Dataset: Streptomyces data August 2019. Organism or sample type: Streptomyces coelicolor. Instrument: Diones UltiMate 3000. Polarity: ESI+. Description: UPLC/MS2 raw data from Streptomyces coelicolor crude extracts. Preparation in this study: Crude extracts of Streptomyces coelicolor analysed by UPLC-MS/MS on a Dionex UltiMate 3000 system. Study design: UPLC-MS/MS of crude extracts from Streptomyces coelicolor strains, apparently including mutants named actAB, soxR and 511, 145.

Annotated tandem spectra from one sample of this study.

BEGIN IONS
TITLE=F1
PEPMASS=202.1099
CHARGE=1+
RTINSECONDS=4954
161.0823 100 C8H9N4+ loss of C2H3N
202.1088 36 C10H12N5+ (precursor)
120.0560 14 C6H6N3+ loss of C4H6N2
179.0929 13
134.0716 5 C7H8N3+ loss of C3H4N2
162.0901 4
175.0978 4
93.0456 4
79.0299 3
121.0640 3
END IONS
Composition C10H12N5+; not identified further. (p = 0.99)

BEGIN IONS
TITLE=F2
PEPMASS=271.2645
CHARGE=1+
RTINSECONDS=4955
271.2632 100 C17H35O2+ (precursor)
57.0710 45 C4H9+
103.0760 29 C5H11O2+
71.0865 23 C5H11+
117.0914 21 C6H13O2+
85.1020 18 C6H13+
69.0709 17 C5H9+
83.0865 17 C6H11+
97.1020 12 C7H13+
95.0863 9 C7H11+
55.0552 9 C4H7+
81.0707 7 C6H9+
121.1016 7 C9H13+
97.0654 6 C6H9O+
131.1068 6 C7H15O2+
89.0604 6
109.1016 5 C8H13+
135.1172 5 C10H15+
149.1331 5 C11H17+
111.0808 3 C7H11O+
139.1122 3 C9H15O+
73.0658 3 C4H9O+
END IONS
Ion C17H35O2+, likely [M+H]+ of C17H34O2; structure open. Likely class: Fatty Acyls. (p = 0.99).
Possible structures for C17H34O2 [M+H]+ (probability): Methyl hexadecanoate, CCCCCCCCCCCCCCCC(=O)OC: 0.38 | something else: 0.62

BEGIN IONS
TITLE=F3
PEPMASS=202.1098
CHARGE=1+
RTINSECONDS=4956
161.0824 100 C8H9N4+ loss of C2H3N
202.1088 35 C10H12N5+ (precursor)
120.0561 16 C6H6N3+ loss of C4H6N2
179.0929 13
162.0901 4
79.0300 4
134.0715 4
175.0979 4
93.0454 3
121.0641 3
136.0871 2
END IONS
Composition C10H12N5+; not identified further. (p = 0.99)

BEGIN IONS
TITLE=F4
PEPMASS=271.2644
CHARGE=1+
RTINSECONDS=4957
271.2632 100 C17H35O2+ (precursor)
57.0710 54 C4H9+
103.0760 40 C5H11O2+
71.0866 33 C5H11+
117.0913 24 C6H13O2+
69.0709 23 C5H9+
83.0865 21 C6H11+
85.1020 20 C6H13+
97.1017 20 C7H13+
81.0707 14 C6H9+
55.0553 13 C4H7+
95.0864 11 C7H11+
73.0657 9 C4H9O+
89.0606 5
135.1174 5 C10H15+
97.0657 5 C6H9O+
109.1019 5 C8H13+
107.0860 4 C8H11+
149.1323 4
139.1122 4 C9H15O+
111.1172 4 C8H15+
125.0964 4 C8H13O+
END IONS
Ion C17H35O2+, likely [M+H]+ of C17H34O2; structure open. Likely class: Fatty Acyls. (p = 0.99).
Possible structures for C17H34O2 [M+H]+ (probability): Methyl hexadecanoate, CCCCCCCCCCCCCCCC(=O)OC: 0.38 | something else: 0.62

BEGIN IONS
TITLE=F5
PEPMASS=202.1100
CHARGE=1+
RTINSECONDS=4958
161.0823 100 C8H9N4+ loss of C2H3N
202.1088 41 C10H12N5+ (precursor)
120.0560 16 C6H6N3+ loss of C4H6N2
179.0928 14
175.0979 5 C9H11N4+ loss of HCN
134.0717 5 C7H8N3+ loss of C3H4N2
162.0901 4
79.0300 4
93.0455 4
121.0640 3
122.0717 3
136.0871 2
81.0455 2
END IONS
Composition C10H12N5+; not identified further. (p = 0.99)

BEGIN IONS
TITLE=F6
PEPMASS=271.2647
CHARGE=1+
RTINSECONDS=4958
271.2633 100 C17H35O2+ (precursor)
57.0710 49 C4H9+
103.0760 34 C5H11O2+
71.0865 30 C5H11+
117.0914 21 C6H13O2+
83.0863 16 C6H11+
69.0708 16 C5H9+
85.1019 14 C6H13+
97.1018 13 C7H13+
55.0553 10 C4H7+
95.0862 8 C7H11+
121.1014 7 C9H13+
81.0704 6 C6H9+
59.0501 4 C3H7O+
109.1016 4 C8H13+
73.0657 4 C4H9O+
97.0653 3 C6H9O+
111.0807 3 C7H11O+
149.1329 3 C11H17+
135.1172 3 C10H15+
107.0863 3 C8H11+
115.0756 3 C6H11O2+
END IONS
Ion C17H35O2+, likely [M+H]+ of C17H34O2; structure open. (p = 0.99).
Possible structures for C17H34O2 [M+H]+ (probability): Methyl hexadecanoate, CCCCCCCCCCCCCCCC(=O)OC: 0.38 | something else: 0.62

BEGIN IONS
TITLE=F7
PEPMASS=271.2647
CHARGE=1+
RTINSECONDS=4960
271.2633 100 C17H35O2+ (precursor)
57.0710 52 C4H9+
103.0760 40 C5H11O2+
71.0865 34 C5H11+
69.0710 24 C5H9+
83.0865 21 C6H11+
117.0913 18 C6H13O2+
85.1020 16 C6H13+
55.0553 11 C4H7+
97.1021 11 C7H13+
95.0862 10 C7H11+
109.1017 10 C8H13+
81.0706 9 C6H9+
89.0605 5
149.1324 4 C11H17+
135.1169 4 C10H15+
107.0861 4 C8H11+
111.1175 4 C8H15+
125.0963 3 C8H13O+
111.0805 3 C7H11O+
121.1019 3 C9H13+
73.0656 3 C4H9O+
END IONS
Ion C17H35O2+, likely [M+H]+ of C17H34O2; structure open. (p = 0.98).
Possible structures for C17H34O2 [M+H]+ (probability): Methyl hexadecanoate, CCCCCCCCCCCCCCCC(=O)OC: 0.38 | something else: 0.62

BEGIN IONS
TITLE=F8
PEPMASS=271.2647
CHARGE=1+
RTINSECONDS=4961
271.2632 100 C17H35O2+ (precursor)
57.0710 56 C4H9+
103.0760 44 C5H11O2+
71.0865 33 C5H11+
117.0916 25 C6H13O2+
69.0708 22 C5H9+
83.0864 21 C6H11+
85.1022 18 C6H13+
97.1020 12 C7H13+
95.0862 11 C7H11+
55.0552 9 C4H7+
81.0707 9 C6H9+
135.1171 8 C10H15+
121.1013 7 C9H13+
131.1073 5 C7H15O2+
125.0964 4 C8H13O+
97.0654 4 C6H9O+
163.1478 4
101.0606 3 C5H9O2+
111.0811 3 C7H11O+
89.0605 3
59.0502 3 C3H7O+
END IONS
Ion C17H35O2+, likely [M+H]+ of C17H34O2; structure open. (p = 0.99).
Possible structures for C17H34O2 [M+H]+ (probability): Methyl hexadecanoate, CCCCCCCCCCCCCCCC(=O)OC: 0.38 | something else: 0.62

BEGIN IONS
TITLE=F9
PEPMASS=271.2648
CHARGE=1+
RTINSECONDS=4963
271.2632 100 C17H35O2+ (precursor)
57.0710 47 C4H9+
103.0759 37 C5H11O2+
71.0865 29 C5H11+
117.0913 18 C6H13O2+
69.0709 18 C5H9+
83.0862 17 C6H11+
85.1019 17 C6H13+
95.0863 14 C7H11+
55.0552 11 C4H7+
97.1017 11 C7H13+
81.0708 8 C6H9+
73.0658 5 C4H9O+
97.0653 4 C6H9O+
121.1017 4 C9H13+
93.0703 4 C7H9+
107.0859 4 C8H11+
163.1472 4
125.0960 4 C8H13O+
131.1065 4 C7H15O2+
111.0807 3 C7H11O+
121.0651 3
END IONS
Ion C17H35O2+, likely [M+H]+ of C17H34O2; structure open. (p = 0.98).
Possible structures for C17H34O2 [M+H]+ (probability): Methyl hexadecanoate, CCCCCCCCCCCCCCCC(=O)OC: 0.38 | something else: 0.62

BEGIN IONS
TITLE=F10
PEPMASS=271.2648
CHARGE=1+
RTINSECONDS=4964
271.2632 100 C17H35O2+ (precursor)
57.0710 42 C4H9+
71.0865 27 C5H11+
103.0759 26 C5H11O2+
69.0709 18 C5H9+
117.0913 17 C6H13O2+
83.0864 14 C6H11+
85.1021 13 C6H13+
55.0552 9 C4H7+
97.1019 9 C7H13+
81.0706 7 C6H9+
135.1173 7 C10H15+
95.0860 6 C7H11+
109.1015 4 C8H13+
89.0602 4
97.0654 3 C6H9O+
139.1116 3 C9H15O+
149.1335 3 C11H17+
163.1486 3
111.0809 3 C7H11O+
125.0963 3 C8H13O+
59.0501 2 C3H7O+
END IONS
Ion C17H35O2+, likely [M+H]+ of C17H34O2; structure open. Likely class: Fatty Acyls. (p = 0.98).
Possible structures for C17H34O2 [M+H]+ (probability): Methyl hexadecanoate, CCCCCCCCCCCCCCCC(=O)OC: 0.38 | something else: 0.62

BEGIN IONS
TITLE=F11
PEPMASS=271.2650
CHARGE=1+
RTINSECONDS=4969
271.2631 100 C17H35O2+ (precursor)
57.0710 50 C4H9+
103.0760 33 C5H11O2+
71.0865 26 C5H11+
69.0709 23 C5H9+
117.0914 19 C6H13O2+
85.1020 15 C6H13+
97.1018 13 C7H13+
83.0863 13 C6H11+
55.0552 12 C4H7+
95.0862 8 C7H11+
109.1016 5 C8H13+
81.0706 4 C6H9+
149.1324 4 C11H17+
89.0604 4
97.0652 3 C6H9O+
59.0502 3 C3H7O+
125.0965 3 C8H13O+
73.0656 3 C4H9O+
135.1173 3 C10H15+
131.1073 3 C7H15O2+
71.0499 3 C4H7O+
END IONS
Ion C17H35O2+, likely [M+H]+ of C17H34O2; structure open. Likely class: Fatty Acyls. (p = 0.99).
Possible structures for C17H34O2 [M+H]+ (probability): Methyl hexadecanoate, CCCCCCCCCCCCCCCC(=O)OC: 0.38 | something else: 0.62

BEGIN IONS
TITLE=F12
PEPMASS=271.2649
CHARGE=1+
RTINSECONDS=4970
271.2633 100 C17H35O2+ (precursor)
57.0710 53 C4H9+
103.0760 39 C5H11O2+
71.0866 32 C5H11+
117.0915 27 C6H13O2+
85.1020 16 C6H13+
83.0863 16 C6H11+
69.0709 15 C5H9+
97.1021 11 C7H13+
55.0553 10 C4H7+
121.1015 6 C9H13+
95.0863 5 C7H11+
73.0658 5 C4H9O+
81.0707 4 C6H9+
67.0553 4 C5H7+
71.0502 4 C4H7O+
89.0608 4
111.0808 4 C7H11O+
149.1337 4 C11H17+
163.1487 4
109.1017 3 C8H13+
107.0863 3 C8H11+
END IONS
Ion C17H35O2+, likely [M+H]+ of C17H34O2; structure open. (p = 0.99).
Possible structures for C17H34O2 [M+H]+ (probability): Methyl hexadecanoate, CCCCCCCCCCCCCCCC(=O)OC: 0.38 | something else: 0.62

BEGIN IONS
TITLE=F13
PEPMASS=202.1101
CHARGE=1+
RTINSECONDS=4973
161.0823 100 C8H9N4+ loss of C2H3N
202.1088 32 C10H12N5+ (precursor)
179.0928 14
120.0560 13 C6H6N3+ loss of C4H6N2
79.0299 4 C4H3N2+
162.0902 3
175.0979 3
93.0455 3
134.0714 3
121.0639 3
END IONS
Composition C10H12N5+; not identified further. (p = 0.99)

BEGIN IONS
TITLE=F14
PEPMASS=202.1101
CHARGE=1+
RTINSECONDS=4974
161.0822 100 C8H9N4+ loss of C2H3N
202.1087 38 C10H12N5+ (precursor)
120.0560 17 C6H6N3+ loss of C4H6N2
179.0928 14
79.0299 5 C4H3N2+
134.0714 5 C7H8N3+ loss of C3H4N2
162.0900 4
175.0979 4
93.0453 3
121.0640 3
END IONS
Composition C10H12N5+; not identified further. (p = 0.99)

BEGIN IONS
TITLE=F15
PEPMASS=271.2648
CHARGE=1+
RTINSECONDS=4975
271.2633 100 C17H35O2+ (precursor)
57.0709 59 C4H9+
103.0760 44 C5H11O2+
69.0708 27 C5H9+
71.0864 25 C5H11+
97.1017 20 C7H13+
117.0919 20 C6H13O2+
85.1021 20 C6H13+
83.0864 17 C6H11+
55.0553 11 C4H7+
95.0863 10 C7H11+
81.0709 9 C6H9+
135.1172 6 C10H15+
121.1015 6 C9H13+
109.1019 4 C8H13+
131.1071 4 C7H15O2+
121.0651 4
93.0709 4 C7H9+
149.1323 3
144.0707 3
59.0502 3 C3H7O+
73.0659 3 C4H9O+
END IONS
Ion C17H35O2+, likely [M+H]+ of C17H34O2; structure open. Likely class: Fatty Acyls. (p = 0.98).
Possible structures for C17H34O2 [M+H]+ (probability): Methyl hexadecanoate, CCCCCCCCCCCCCCCC(=O)OC: 0.38 | something else: 0.62

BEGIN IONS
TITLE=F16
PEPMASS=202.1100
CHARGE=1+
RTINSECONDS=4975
161.0823 100 C8H9N4+ loss of C2H3N
202.1088 31 C10H12N5+ (precursor)
179.0928 14
120.0560 13 C6H6N3+ loss of C4H6N2
79.0299 4
134.0715 3
162.0899 3
175.0981 3
93.0454 3
121.0639 2
END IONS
Composition C10H12N5+; not identified further. (p = 0.99)

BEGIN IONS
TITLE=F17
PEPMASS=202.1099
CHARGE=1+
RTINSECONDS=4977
161.0823 100 C8H9N4+ loss of C2H3N
202.1088 34 C10H12N5+ (precursor)
120.0560 15 C6H6N3+ loss of C4H6N2
179.0929 14
175.0975 4
79.0299 4 C4H3N2+
134.0713 4 C7H8N3+ loss of C3H4N2
93.0455 4 C5H5N2+
162.0901 4
121.0638 2
END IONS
Composition C10H12N5+; not identified further. (p = 0.99)

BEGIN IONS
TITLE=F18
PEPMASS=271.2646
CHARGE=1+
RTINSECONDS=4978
271.2632 100 C17H35O2+ (precursor)
57.0710 51 C4H9+
103.0759 39 C5H11O2+
71.0866 37 C5H11+
69.0708 23 C5H9+
83.0865 21 C6H11+
97.1021 17 C7H13+
117.0915 17 C6H13O2+
85.1020 16 C6H13+
95.0862 16 C7H11+
55.0553 13 C4H7+
135.1174 6 C10H15+
109.1018 6 C8H13+
81.0706 5 C6H9+
139.1124 5 C9H15O+
73.0659 5 C4H9O+
111.1173 4 C8H15+
97.0653 4 C6H9O+
89.0604 4
121.1019 4 C9H13+
131.1073 4 C7H15O2+
93.0707 3 C7H9+
END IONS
Ion C17H35O2+, likely [M+H]+ of C17H34O2; structure open. (p = 0.98).
Possible structures for C17H34O2 [M+H]+ (probability): Methyl hexadecanoate, CCCCCCCCCCCCCCCC(=O)OC: 0.38 | something else: 0.62

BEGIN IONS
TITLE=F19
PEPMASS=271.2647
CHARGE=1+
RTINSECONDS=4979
271.2634 100 C17H35O2+ (precursor)
57.0710 40 C4H9+
103.0760 30 C5H11O2+
71.0866 30 C5H11+
83.0863 19 C6H11+
97.1020 18 C7H13+
117.0914 18 C6H13O2+
69.0708 15 C5H9+
95.0865 13 C7H11+
81.0707 7 C6H9+
85.1021 7 C6H13+
135.1172 5 C10H15+
109.1023 5 C8H13+
97.0657 5 C6H9O+
55.0552 5 C4H7+
131.1070 4 C7H15O2+
93.0703 4 C7H9+
230.1391 4
89.0607 4
149.1330 3 C11H17+
59.0501 3 C3H7O+
107.0859 3 C8H11+
END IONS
Ion C17H35O2+, likely [M+H]+ of C17H34O2; structure open. (p = 0.97).
Possible structures for C17H34O2 [M+H]+ (probability): Methyl hexadecanoate, CCCCCCCCCCCCCCCC(=O)OC: 0.37 | something else: 0.63

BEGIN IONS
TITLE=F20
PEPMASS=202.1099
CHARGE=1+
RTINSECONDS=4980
161.0823 100 C8H9N4+ loss of C2H3N
202.1088 37 C10H12N5+ (precursor)
120.0560 15 C6H6N3+ loss of C4H6N2
179.0928 14
175.0978 4
79.0299 4 C4H3N2+
134.0711 4
162.0902 4
93.0455 3
136.0872 2
121.0636 2
END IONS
Composition C10H12N5+; not identified further. (p = 0.99)

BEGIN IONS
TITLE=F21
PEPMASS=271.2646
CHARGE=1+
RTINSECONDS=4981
271.2633 100 C17H35O2+ (precursor)
57.0709 42 C4H9+
103.0760 38 C5H11O2+
71.0866 25 C5H11+
83.0863 19 C6H11+
117.0917 18 C6H13O2+
69.0709 18 C5H9+
97.1017 13 C7H13+
95.0862 12 C7H11+
85.1020 8 C6H13+
55.0553 7 C4H7+
135.1171 7 C10H15+
81.0708 6 C6H9+
107.0862 5 C8H11+
125.0972 4 C8H13O+
109.1017 4 C8H13+
139.1114 4
121.0653 4
71.0502 4 C4H7O+
121.1015 4 C9H13+
156.9476 4
131.1065 4 C7H15O2+
END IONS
Ion C17H35O2+, likely [M+H]+ of C17H34O2; structure open. (p = 0.97).
Possible structures for C17H34O2 [M+H]+ (probability): Methyl hexadecanoate, CCCCCCCCCCCCCCCC(=O)OC: 0.37 | something else: 0.63

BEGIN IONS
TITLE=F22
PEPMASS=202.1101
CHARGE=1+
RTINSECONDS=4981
161.0823 100 C8H9N4+ loss of C2H3N
202.1088 37 C10H12N5+ (precursor)
120.0560 15 C6H6N3+ loss of C4H6N2
179.0929 14
134.0714 5 C7H8N3+ loss of C3H4N2
162.0896 4
79.0299 4
93.0455 4
175.0979 4
121.0637 3
END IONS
Composition C10H12N5+; not identified further. (p = 0.99)

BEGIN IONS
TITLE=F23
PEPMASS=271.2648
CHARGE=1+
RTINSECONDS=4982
271.2632 100 C17H35O2+ (precursor)
57.0710 48 C4H9+
103.0761 29 C5H11O2+
71.0864 25 C5H11+
69.0708 20 C5H9+
83.0863 16 C6H11+
117.0916 15 C6H13O2+
85.1022 11 C6H13+
97.1018 11 C7H13+
95.0864 10 C7H11+
55.0553 10 C4H7+
131.1069 5 C7H15O2+
121.1019 4 C9H13+
81.0705 4 C6H9+
97.0656 4 C6H9O+
163.1483 4
135.1172 4 C10H15+
125.0963 4 C8H13O+
228.1242 3
139.1124 3 C9H15O+
109.1015 3 C8H13+
111.0806 3 C7H11O+
END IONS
Ion C17H35O2+, likely [M+H]+ of C17H34O2; structure open. Likely class: Fatty Acyls. (p = 0.97).
Possible structures for C17H34O2 [M+H]+ (probability): Methyl hexadecanoate, CCCCCCCCCCCCCCCC(=O)OC: 0.38 | something else: 0.62

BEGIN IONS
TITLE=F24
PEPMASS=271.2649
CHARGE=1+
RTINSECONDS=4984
271.2632 100 C17H35O2+ (precursor)
57.0709 45 C4H9+
103.0761 35 C5H11O2+
69.0709 26 C5H9+
71.0865 24 C5H11+
117.0915 20 C6H13O2+
83.0863 19 C6H11+
85.1020 14 C6H13+
97.1018 7 C7H13+
55.0553 6 C4H7+
95.0863 6 C7H11+
121.1016 6 C9H13+
109.1018 5 C8H13+
139.1116 4 C9H15O+
111.0809 4 C7H11O+
135.1170 4 C10H15+
89.0603 4
131.1065 4 C7H15O2+
149.1328 3 C11H17+
187.0161 3
213.8171 3
111.1168 3 C8H15+
END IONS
Ion C17H35O2+, likely [M+H]+ of C17H34O2; structure open. (p = 0.97).
Possible structures for C17H34O2 [M+H]+ (probability): Methyl hexadecanoate, CCCCCCCCCCCCCCCC(=O)OC: 0.37 | something else: 0.63

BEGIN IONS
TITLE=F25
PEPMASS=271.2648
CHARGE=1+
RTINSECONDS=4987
271.2635 100 C17H35O2+ (precursor)
57.0710 59 C4H9+
103.0757 36 C5H11O2+
117.0915 24 C6H13O2+
71.0865 23 C5H11+
85.1021 11 C6H13+
69.0709 11 C5H9+
83.0865 11 C6H11+
81.0707 10 C6H9+
95.0861 9 C7H11+
135.1167 8 C10H15+
97.0657 7 C6H9O+
97.1017 7 C7H13+
55.0553 6 C4H7+
111.1171 5 C8H15+
73.0662 5
205.9108 5
101.0603 4 C5H9O2+
END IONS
Ion C17H35O2+, likely [M+H]+ of C17H34O2; structure open. Likely class: Fatty Acyls. (p = 0.96).
Possible structures for C17H34O2 [M+H]+ (probability): Methyl hexadecanoate, CCCCCCCCCCCCCCCC(=O)OC: 0.37 | something else: 0.63
